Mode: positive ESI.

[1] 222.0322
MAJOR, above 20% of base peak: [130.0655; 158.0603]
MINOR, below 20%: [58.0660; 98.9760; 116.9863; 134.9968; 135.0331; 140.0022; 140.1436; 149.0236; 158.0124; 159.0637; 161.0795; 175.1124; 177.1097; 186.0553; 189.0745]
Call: Ion C11H9ClNO2+, likely [M+H]+ of C11H8ClNO2; structure open. Retention 112 s.
Peak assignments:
m/z 130.0655 C9H8N+ (loss of C2HClO2)
m/z 158.0603 C10H8NO+ (loss of CHClO)
m/z 186.0553 C11H8NO2+ (loss of HCl)

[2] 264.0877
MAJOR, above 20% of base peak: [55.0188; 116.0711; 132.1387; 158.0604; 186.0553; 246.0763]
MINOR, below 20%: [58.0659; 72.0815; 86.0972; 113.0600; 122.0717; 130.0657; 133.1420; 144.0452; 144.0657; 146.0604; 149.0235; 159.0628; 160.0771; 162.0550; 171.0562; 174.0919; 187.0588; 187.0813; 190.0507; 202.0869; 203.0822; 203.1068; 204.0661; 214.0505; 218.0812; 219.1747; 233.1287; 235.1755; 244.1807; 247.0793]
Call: Ion C13H14NO5+, likely [M+H]+ of C13H13NO5; structure open. Retention 113 s.
Peak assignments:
m/z 55.0188 C3H3O+
m/z 113.0600 C6H9O2+
m/z 116.0711 C5H10NO2+
m/z 130.0657 C9H8N+
m/z 144.0657 C6H10NO3+
m/z 146.0604 C9H8NO+
m/z 149.0235 C8H5O3+
m/z 158.0604 C10H8NO+
m/z 160.0771 C10H10NO+
m/z 162.0550 C9H8NO2+
m/z 186.0553 C11H8NO2+ (loss of C2H6O3)
m/z 204.0661 C11H10NO3+ (loss of C2H4O2)
m/z 214.0505 C12H8NO3+ (loss of CH6O2)
m/z 218.0812 C12H12NO3+ (loss of CH2O2)
m/z 246.0763 C13H12NO4+ (loss of H2O)

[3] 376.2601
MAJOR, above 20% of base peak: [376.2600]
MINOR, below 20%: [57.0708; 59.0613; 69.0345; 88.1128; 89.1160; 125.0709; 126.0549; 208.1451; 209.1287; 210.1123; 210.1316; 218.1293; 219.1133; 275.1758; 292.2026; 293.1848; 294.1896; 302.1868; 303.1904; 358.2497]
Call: The ion is C21H34N3O3+. Likely class: Benzene and substituted derivatives. Retention 119 s.
Peak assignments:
m/z 57.0708 C4H9+
m/z 59.0613 C2H7N2+
m/z 69.0345 C4H5O+
m/z 88.1128 C5H14N+
m/z 125.0709 C6H9N2O+
m/z 126.0549 C6H8NO2+
m/z 208.1451 C11H18N3O+
m/z 209.1287 C11H17N2O2+
m/z 210.1123 C11H16NO3+
m/z 218.1293 C12H16N3O+
m/z 219.1133 C12H15N2O2+
m/z 275.1758 C16H23N2O2+
m/z 292.2026 C16H26N3O2+ (loss of C5H8O)
m/z 302.1868 C17H24N3O2+ (loss of C4H10O)
m/z 358.2497 C21H32N3O2+ (loss of H2O)
m/z 376.2600 C21H34N3O3+ (precursor)

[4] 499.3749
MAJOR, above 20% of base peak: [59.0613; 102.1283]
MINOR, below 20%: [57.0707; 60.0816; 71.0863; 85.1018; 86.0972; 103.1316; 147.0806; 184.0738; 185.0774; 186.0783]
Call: The ion is C27H51N2O6+. This ion alone may not settle the call. Retention 215 s.
Peak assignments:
m/z 59.0613 C2H7N2+
m/z 102.1283 C6H16N+
m/z 147.0806 C10H11O+
m/z 185.0774 C4H13N2O6+
m/z 186.0783 C8H12NO4+

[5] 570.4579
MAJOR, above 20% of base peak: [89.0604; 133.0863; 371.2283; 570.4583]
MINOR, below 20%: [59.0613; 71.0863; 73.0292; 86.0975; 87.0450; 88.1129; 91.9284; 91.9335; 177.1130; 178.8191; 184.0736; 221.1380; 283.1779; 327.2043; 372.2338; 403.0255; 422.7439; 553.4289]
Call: Ion C29H64NO9+, likely [M+NH4]+ of C29H60O9; structure open. Likely class: Organooxygen compounds. Retention 249 s.
Peak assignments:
m/z 89.0604 C4H9O2+
m/z 133.0863 C6H13O3+
m/z 177.1130 C8H17O4+
m/z 371.2283 C16H35O9+
m/z 570.4583 C29H64NO9+ (precursor)
Chance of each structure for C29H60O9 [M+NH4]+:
CCCCCCCCCCCC(C)OCCOCCOCCOCCOCCOCCOCCOCCO, p=26%
CCCCCCCCCCCCCOCCOCCOCCOCCOCCOCCOCCOCCO, p=14%
CCCCCCCCCCC(CC)OCCOCCOCCOCCOCCOCCOCCOCCO (in silico), p=4%
CCCCCCC(CCCCCC)OCCOCCOCCOCCOCCOCCOCCOCCO (in silico), p=3%
other, p=53%

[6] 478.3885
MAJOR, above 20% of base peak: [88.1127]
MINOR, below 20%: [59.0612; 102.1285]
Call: The ion is C29H52NO4+. Retention 284 s.
Peak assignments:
m/z 88.1127 C5H14N+
m/z 102.1285 C6H16N+

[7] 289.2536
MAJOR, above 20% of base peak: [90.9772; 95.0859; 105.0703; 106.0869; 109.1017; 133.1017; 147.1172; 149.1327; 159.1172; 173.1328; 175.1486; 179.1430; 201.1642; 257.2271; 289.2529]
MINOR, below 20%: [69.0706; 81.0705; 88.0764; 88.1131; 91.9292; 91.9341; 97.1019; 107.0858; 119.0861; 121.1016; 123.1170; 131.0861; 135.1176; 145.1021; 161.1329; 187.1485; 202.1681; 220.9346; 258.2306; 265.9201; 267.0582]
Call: The ion is C20H33O+. Retention 364 s.
Peak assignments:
m/z 69.0706 C5H9+
m/z 81.0705 C6H9+
m/z 95.0859 C7H11+
m/z 97.1019 C7H13+
m/z 105.0703 C8H9+
m/z 107.0858 C8H11+
m/z 109.1017 C8H13+
m/z 119.0861 C9H11+
m/z 121.1016 C9H13+
m/z 123.1170 C9H15+
m/z 131.0861 C10H11+
m/z 133.1017 C10H13+
m/z 135.1176 C10H15+
m/z 145.1021 C11H13+
m/z 147.1172 C11H15+
m/z 149.1327 C11H17+
m/z 159.1172 C12H15+
m/z 161.1329 C12H17+
m/z 173.1328 C13H17+
m/z 175.1486 C13H19+
m/z 179.1430 C12H19O+
m/z 187.1485 C14H19+
m/z 201.1642 C15H21+ (loss of C5H12O)
m/z 257.2271 C19H29+ (loss of CH4O)
m/z 289.2529 C20H33O+ (precursor)

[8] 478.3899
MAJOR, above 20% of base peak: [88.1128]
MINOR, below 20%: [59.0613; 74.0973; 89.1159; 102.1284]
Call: The ion is C29H52NO4+. Retention 373 s.
Peak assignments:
m/z 74.0973 C4H12N+
m/z 88.1128 C5H14N+

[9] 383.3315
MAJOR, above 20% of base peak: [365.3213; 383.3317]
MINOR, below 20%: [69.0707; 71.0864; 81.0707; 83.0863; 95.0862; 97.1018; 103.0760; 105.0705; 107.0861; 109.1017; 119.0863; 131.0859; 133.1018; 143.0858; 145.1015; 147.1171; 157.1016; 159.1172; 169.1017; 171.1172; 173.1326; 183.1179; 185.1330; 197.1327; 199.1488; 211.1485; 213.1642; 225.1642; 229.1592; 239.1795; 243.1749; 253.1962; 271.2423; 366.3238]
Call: The ion is C27H43O+. Likely class: Steroids and steroid derivatives. Retention 392 s.
Peak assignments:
m/z 69.0707 C5H9+
m/z 71.0864 C5H11+
m/z 81.0707 C6H9+
m/z 83.0863 C6H11+
m/z 95.0862 C7H11+
m/z 97.1018 C7H13+
m/z 105.0705 C8H9+
m/z 107.0861 C8H11+
m/z 109.1017 C8H13+
m/z 119.0863 C9H11+
m/z 131.0859 C10H11+
m/z 133.1018 C10H13+
m/z 143.0858 C11H11+
m/z 145.1015 C11H13+
m/z 147.1171 C11H15+
m/z 157.1016 C12H13+
m/z 159.1172 C12H15+
m/z 169.1017 C13H13+
m/z 171.1172 C13H15+
m/z 173.1326 C13H17+
m/z 183.1179 C14H15+
m/z 185.1330 C14H17+
m/z 197.1327 C15H17+
m/z 199.1488 C15H19+
m/z 211.1485 C16H19+
m/z 213.1642 C16H21+
m/z 225.1642 C17H21+
m/z 229.1592 C16H21O+
m/z 239.1795 C18H23+
m/z 243.1749 C17H23O+
m/z 253.1962 C19H25+
m/z 271.2423 C20H31+
m/z 365.3213 C27H41+ (loss of H2O)
m/z 383.3317 C27H43O+ (precursor)

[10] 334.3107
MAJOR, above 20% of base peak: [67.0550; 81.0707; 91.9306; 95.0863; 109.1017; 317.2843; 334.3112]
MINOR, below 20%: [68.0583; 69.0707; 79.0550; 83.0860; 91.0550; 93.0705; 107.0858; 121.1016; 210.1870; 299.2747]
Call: The ion is C22H40NO+. Retention 410 s.
Peak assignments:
m/z 67.0550 C5H7+
m/z 69.0707 C5H9+
m/z 79.0550 C6H7+
m/z 81.0707 C6H9+
m/z 83.0860 C6H11+
m/z 91.0550 C7H7+
m/z 93.0705 C7H9+
m/z 95.0863 C7H11+
m/z 107.0858 C8H11+
m/z 109.1017 C8H13+
m/z 121.1016 C9H13+
m/z 210.1870 C13H24NO+
m/z 299.2747 C22H35+ (loss of H2O + NH3)
m/z 317.2843 C22H37O+ (loss of NH3)
m/z 334.3112 C22H40NO+ (precursor)

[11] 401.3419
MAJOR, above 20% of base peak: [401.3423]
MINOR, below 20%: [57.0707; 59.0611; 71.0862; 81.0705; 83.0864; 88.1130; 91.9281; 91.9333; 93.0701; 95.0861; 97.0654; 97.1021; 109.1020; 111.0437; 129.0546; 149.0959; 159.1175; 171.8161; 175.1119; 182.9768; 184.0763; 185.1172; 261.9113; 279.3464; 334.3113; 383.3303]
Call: The ion is C27H45O2+. Likely class: Steroids and steroid derivatives. Retention 414 s.
Peak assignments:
m/z 57.0707 C4H9+
m/z 71.0862 C5H11+
m/z 81.0705 C6H9+
m/z 83.0864 C6H11+
m/z 93.0701 C7H9+
m/z 95.0861 C7H11+
m/z 97.0654 C6H9O+
m/z 97.1021 C7H13+
m/z 109.1020 C8H13+
m/z 111.0437 C6H7O2+
m/z 149.0959 C10H13O+
m/z 159.1175 C12H15+
m/z 175.1119 C12H15O+
m/z 383.3303 C27H43O+ (loss of H2O)
m/z 401.3423 C27H45O2+ (precursor)
Chance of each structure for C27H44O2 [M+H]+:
7-Oxocholesterol, CC(C)CCCC(C)C1CCC2C3C(=O)C=C4CC(O)CCC4(C)C3CCC12C, p=26%
CCCCCCCCC1CCC2C3C(=O)C=C4CC(O)CCC4(C)C3CCC12C, p=10%
5alpha-Cholestane-3,6-dione, CC(C)CCCC(C)C1CCC2C3CC(=O)C4CC(=O)CCC4(C)C3CCC12C, p=6%
CC(C)CCCC(C)C1CCC2C3C(=O)C=C4CCCC(O)C4(C)C3CCC12C, p=5%
CC(C)CCCC(C)C1CCC2C3C(C=O)=C4CC(O)CCC4(C)C3CCC12C, p=5%
other, p=48%

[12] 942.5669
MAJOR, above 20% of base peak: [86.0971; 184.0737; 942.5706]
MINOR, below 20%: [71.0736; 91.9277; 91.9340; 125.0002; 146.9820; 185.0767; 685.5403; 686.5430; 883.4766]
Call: No annotation. Retention 707 s.

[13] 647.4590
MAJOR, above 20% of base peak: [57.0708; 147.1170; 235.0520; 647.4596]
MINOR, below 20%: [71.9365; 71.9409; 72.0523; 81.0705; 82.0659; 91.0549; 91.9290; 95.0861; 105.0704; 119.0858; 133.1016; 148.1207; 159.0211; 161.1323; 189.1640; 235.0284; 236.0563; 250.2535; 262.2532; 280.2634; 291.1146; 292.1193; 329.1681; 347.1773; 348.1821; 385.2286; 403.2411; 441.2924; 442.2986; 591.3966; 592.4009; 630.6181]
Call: Ion C42H64O3P+, likely [M+H]+ of C42H63O3P; structure open. Retention 881 s.
Peak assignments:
m/z 57.0708 C4H9+
m/z 91.0549 C7H7+
m/z 95.0861 C7H11+
m/z 105.0704 C8H9+
m/z 119.0858 C9H11+
m/z 133.1016 C10H13+
m/z 147.1170 C11H15+
m/z 161.1323 C12H17+
m/z 189.1640 C14H21+
m/z 235.0520 C12H12O3P+
m/z 291.1146 C16H20O3P+
m/z 347.1773 C20H28O3P+
m/z 403.2411 C24H36O3P+
m/z 591.3966 C38H56O3P+ (loss of C4H8)
m/z 647.4596 C42H64O3P+ (precursor)
Chance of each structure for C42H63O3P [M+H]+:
Irgafos 168, CC(C)(C)c1ccc(OP(Oc2ccc(C(C)(C)C)cc2C(C)(C)C)Oc2ccc(C(C)(C)C)cc2C(C)(C)C)c(C(C)(C)C)c1, p=30%
tris(3,5-ditert-butylphenyl) phosphite, CC(C)(C)c1cc(OP(Oc2cc(C(C)(C)C)cc(C(C)(C)C)c2)Oc2cc(C(C)(C)C)cc(C(C)(C)C)c2)cc(C(C)(C)C)c1, p=7%
other, p=63%

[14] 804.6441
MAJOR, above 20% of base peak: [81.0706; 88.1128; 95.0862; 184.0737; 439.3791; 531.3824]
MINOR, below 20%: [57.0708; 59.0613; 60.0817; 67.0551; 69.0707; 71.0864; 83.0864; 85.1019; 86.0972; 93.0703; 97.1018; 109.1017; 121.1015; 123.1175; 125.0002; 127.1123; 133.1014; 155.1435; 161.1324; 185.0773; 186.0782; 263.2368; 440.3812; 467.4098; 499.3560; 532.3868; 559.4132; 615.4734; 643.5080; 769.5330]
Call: [M+H]+ of PC 37:0, C45H90NO8P (rule-based lipid annotation). Retention 881 s.
Peak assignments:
m/z 57.0708 C4H9+
m/z 67.0551 C5H7+
m/z 69.0707 C5H9+
m/z 71.0864 C5H11+
m/z 81.0706 C6H9+
m/z 83.0864 C6H11+
m/z 85.1019 C6H13+
m/z 86.0972 C5H12N+
m/z 88.1128 C5H14N+
m/z 93.0703 C7H9+
m/z 95.0862 C7H11+
m/z 97.1018 C7H13+
m/z 109.1017 C8H13+
m/z 123.1175 C9H15+
m/z 125.0002 C2H6O4P+
m/z 127.1123 C8H15O+
m/z 133.1014 C10H13+
m/z 263.2368 C18H31O+
m/z 439.3791 C27H51O4+
m/z 467.4098 C29H55O4+
m/z 531.3824 C29H56O6P+
m/z 559.4132 C31H60O6P+
m/z 643.5080 C37H72O6P+

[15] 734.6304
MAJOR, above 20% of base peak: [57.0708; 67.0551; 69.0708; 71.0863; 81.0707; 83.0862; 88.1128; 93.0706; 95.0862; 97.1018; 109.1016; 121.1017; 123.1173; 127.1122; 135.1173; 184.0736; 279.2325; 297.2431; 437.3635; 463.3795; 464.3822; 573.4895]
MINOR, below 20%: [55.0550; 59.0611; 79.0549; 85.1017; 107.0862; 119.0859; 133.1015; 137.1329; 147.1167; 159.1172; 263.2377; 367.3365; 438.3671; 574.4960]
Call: Precursor ion composition C45H84NO6+; no structure assigned. Retention 882 s.
Peak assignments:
m/z 55.0550 C4H7+
m/z 57.0708 C4H9+
m/z 67.0551 C5H7+
m/z 69.0708 C5H9+
m/z 71.0863 C5H11+
m/z 79.0549 C6H7+
m/z 81.0707 C6H9+
m/z 83.0862 C6H11+
m/z 85.1017 C6H13+
m/z 93.0706 C7H9+
m/z 95.0862 C7H11+
m/z 97.1018 C7H13+
m/z 107.0862 C8H11+
m/z 109.1016 C8H13+
m/z 119.0859 C9H11+
m/z 121.1017 C9H13+
m/z 123.1173 C9H15+
m/z 127.1122 C8H15O+
m/z 133.1015 C10H13+
m/z 135.1173 C10H15+
m/z 137.1329 C10H17+
m/z 147.1167 C11H15+
m/z 159.1172 C12H15+
m/z 263.2377 C18H31O+
m/z 279.2325 C18H31O2+
m/z 297.2431 C18H33O3+
m/z 367.3365 C27H43+
m/z 437.3635 C27H49O4+
m/z 463.3795 C29H51O4+
m/z 573.4895 C37H65O4+
m/z 574.4960 C37H66O4+•

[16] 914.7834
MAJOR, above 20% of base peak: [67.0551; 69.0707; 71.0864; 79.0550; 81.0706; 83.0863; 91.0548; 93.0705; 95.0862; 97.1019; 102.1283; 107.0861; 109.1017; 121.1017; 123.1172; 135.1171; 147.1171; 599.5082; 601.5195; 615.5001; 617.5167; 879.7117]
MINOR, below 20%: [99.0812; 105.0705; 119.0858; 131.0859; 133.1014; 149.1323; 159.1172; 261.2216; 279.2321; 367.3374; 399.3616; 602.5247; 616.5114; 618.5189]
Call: The ion is C57H104NO7+. Likely class: Glycerolipids. Retention 912 s.
Peak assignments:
m/z 67.0551 C5H7+
m/z 69.0707 C5H9+
m/z 71.0864 C5H11+
m/z 79.0550 C6H7+
m/z 81.0706 C6H9+
m/z 83.0863 C6H11+
m/z 91.0548 C7H7+
m/z 93.0705 C7H9+
m/z 95.0862 C7H11+
m/z 97.1019 C7H13+
m/z 99.0812 C6H11O+
m/z 105.0705 C8H9+
m/z 107.0861 C8H11+
m/z 109.1017 C8H13+
m/z 119.0858 C9H11+
m/z 121.1017 C9H13+
m/z 123.1172 C9H15+
m/z 131.0859 C10H11+
m/z 133.1014 C10H13+
m/z 135.1171 C10H15+
m/z 147.1171 C11H15+
m/z 149.1323 C11H17+
m/z 159.1172 C12H15+
m/z 261.2216 C18H29O+
m/z 279.2321 C18H31O2+
m/z 367.3374 C27H43+
m/z 399.3616 C28H47O+
m/z 599.5082 C39H67O4+
m/z 601.5195 C39H69O4+
m/z 615.5001 C39H67O5+
m/z 616.5114 C39H68O5+•
m/z 617.5167 C39H69O5+

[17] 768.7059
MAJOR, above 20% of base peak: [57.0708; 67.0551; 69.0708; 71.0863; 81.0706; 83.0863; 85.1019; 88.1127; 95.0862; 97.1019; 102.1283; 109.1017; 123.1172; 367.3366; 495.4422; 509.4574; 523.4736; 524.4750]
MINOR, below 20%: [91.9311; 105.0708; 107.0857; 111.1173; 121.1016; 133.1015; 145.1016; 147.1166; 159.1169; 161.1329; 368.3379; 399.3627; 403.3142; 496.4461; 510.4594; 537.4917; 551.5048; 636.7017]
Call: The ion is C47H94NO6+. Likely class: Glycerolipids. Retention 966 s.
Peak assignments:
m/z 57.0708 C4H9+
m/z 67.0551 C5H7+
m/z 69.0708 C5H9+
m/z 71.0863 C5H11+
m/z 81.0706 C6H9+
m/z 83.0863 C6H11+
m/z 85.1019 C6H13+
m/z 95.0862 C7H11+
m/z 97.1019 C7H13+
m/z 105.0708 C8H9+
m/z 107.0857 C8H11+
m/z 109.1017 C8H13+
m/z 111.1173 C8H15+
m/z 121.1016 C9H13+
m/z 123.1172 C9H15+
m/z 133.1015 C10H13+
m/z 145.1016 C11H13+
m/z 147.1166 C11H15+
m/z 159.1169 C12H15+
m/z 161.1329 C12H17+
m/z 367.3366 C27H43+
m/z 399.3627 C28H47O+
m/z 495.4422 C31H59O4+
m/z 509.4574 C32H61O4+
m/z 523.4736 C33H63O4+
m/z 537.4917 C34H65O4+
m/z 551.5048 C35H67O4+
m/z 636.7017 C43H90NO+

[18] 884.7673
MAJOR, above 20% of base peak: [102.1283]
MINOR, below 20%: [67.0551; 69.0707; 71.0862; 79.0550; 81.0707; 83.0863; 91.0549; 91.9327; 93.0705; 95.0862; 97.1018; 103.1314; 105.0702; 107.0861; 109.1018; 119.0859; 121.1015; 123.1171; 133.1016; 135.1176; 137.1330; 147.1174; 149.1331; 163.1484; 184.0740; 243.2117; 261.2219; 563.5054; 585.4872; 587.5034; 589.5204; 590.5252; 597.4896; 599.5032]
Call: The ion is C56H102NO6+. Likely class: Glycerolipids. Retention 971 s.
Peak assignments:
m/z 67.0551 C5H7+
m/z 69.0707 C5H9+
m/z 79.0550 C6H7+
m/z 81.0707 C6H9+
m/z 83.0863 C6H11+
m/z 91.0549 C7H7+
m/z 93.0705 C7H9+
m/z 95.0862 C7H11+
m/z 97.1018 C7H13+
m/z 107.0861 C8H11+
m/z 109.1018 C8H13+
m/z 121.1015 C9H13+
m/z 587.5034 C38H67O4+
m/z 589.5204 C38H69O4+
m/z 597.4896 C39H65O4+
m/z 599.5032 C39H67O4+

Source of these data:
Organism or sample type: Homo sapiens
Acquired on: Q-Exactive
Preparation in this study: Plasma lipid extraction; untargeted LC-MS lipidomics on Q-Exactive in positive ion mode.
Clinical group: early-stage lung cancer
Material: plasma
Method: positive mode LC-MS, Q-Exactive
Study: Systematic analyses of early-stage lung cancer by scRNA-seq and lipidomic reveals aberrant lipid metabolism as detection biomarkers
